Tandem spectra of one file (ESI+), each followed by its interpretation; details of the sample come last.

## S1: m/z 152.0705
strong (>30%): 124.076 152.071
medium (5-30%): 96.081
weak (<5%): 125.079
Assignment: Ion formula C8H10NO2+; adduct and structure open. Class: Pyridines and derivatives. Estimated probability 1.00. It comes off at 0.4 min.
Fragment ions: 96.081: C6H10N+ loss of C2O2; 124.076: C7H10NO+ loss of CO; 152.071: C8H10NO2+ (precursor)

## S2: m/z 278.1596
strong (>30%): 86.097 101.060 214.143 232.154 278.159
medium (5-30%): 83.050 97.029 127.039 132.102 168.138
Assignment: Ion C12H24NO6+, likely [M+H]+ of C12H23NO6; structure open. Class: Carboxylic acids and derivatives. Estimated probability 0.99. It comes off at 0.4 min.
Fragment ions: 83.050: C5H7O+ loss of C7H17NO5; 86.097: C5H12N+ loss of C7H12O6; 97.029: C5H5O2+ loss of C7H19NO4; 101.060: C5H9O2+ loss of C7H15NO4; 127.039: C6H7O3+ loss of C6H17NO3; 132.102: C6H14NO2+ loss of C6H10O4; 168.138: C10H18NO+ loss of C2H6O5; 214.143: C11H20NO3+ loss of CH2O2 + H2O; 232.154: C11H22NO4+ loss of CH2O2; 278.159: C12H24NO6+ (precursor)

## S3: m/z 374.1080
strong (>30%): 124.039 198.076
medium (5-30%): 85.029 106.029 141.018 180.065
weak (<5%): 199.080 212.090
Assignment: Ion formula C15H20NO10+; adduct and structure open. Class: Organooxygen compounds. Estimated probability 1.00. It comes off at 0.5 min.
Fragment ions: 85.029: C4H5O2+; 106.029: C6H4NO+; 124.039: C6H6NO2+; 141.018: C6H5O4+; 180.065: C9H10NO3+ loss of C6H10O7; 198.076: C9H12NO4+ loss of C6H8O6

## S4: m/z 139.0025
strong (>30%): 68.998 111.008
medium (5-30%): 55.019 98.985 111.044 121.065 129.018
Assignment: Ion formula C6H3O4+; adduct and structure open. Estimated probability 0.99. It comes off at 0.4 min.
Chance of each structure for C6H4O5 [M+H-H2O]+: 4-hydroxy-6-oxopyran-3-carboxylic acid, O=C(O)c1coc(=O)cc1O, p=0.14; 2-hydroxy-6-oxopyran-4-carboxylic acid, O=C(O)c1cc(O)oc(=O)c1, p=0.09; 4-hydroxy-6-oxopyran-2-carboxylic acid, O=C(O)c1cc(O)cc(=O)o1, p=0.08; not listed, p=0.69
Fragment ions: 55.019: C3H3O+ loss of C3O3; 68.998: C3HO2+ loss of C3H2O2; 111.008: C5H3O3+ loss of CO

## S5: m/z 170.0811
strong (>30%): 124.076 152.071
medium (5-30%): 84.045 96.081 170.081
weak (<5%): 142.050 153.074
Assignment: Ion C8H12NO3+, likely [M+H]+ of C8H11NO3; structure open. Estimated probability 0.78. It comes off at 0.4 min.
Fragment ions: 84.045: C4H6NO+ loss of C4H6O2; 96.081: C6H10N+ loss of C2H2O3; 124.076: C7H10NO+ loss of CH2O2; 142.050: C6H8NO3+ loss of C2H4; 152.071: C8H10NO2+ loss of H2O; 170.081: C8H12NO3+ (precursor)

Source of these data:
Acquired on: Q Exactive
Study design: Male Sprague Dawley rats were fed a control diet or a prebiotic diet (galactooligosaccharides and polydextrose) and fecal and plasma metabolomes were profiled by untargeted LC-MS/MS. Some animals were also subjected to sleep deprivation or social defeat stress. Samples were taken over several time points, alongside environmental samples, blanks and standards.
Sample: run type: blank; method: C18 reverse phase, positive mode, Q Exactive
Data set: ONR Primary - Stool and Plasma
Keywords: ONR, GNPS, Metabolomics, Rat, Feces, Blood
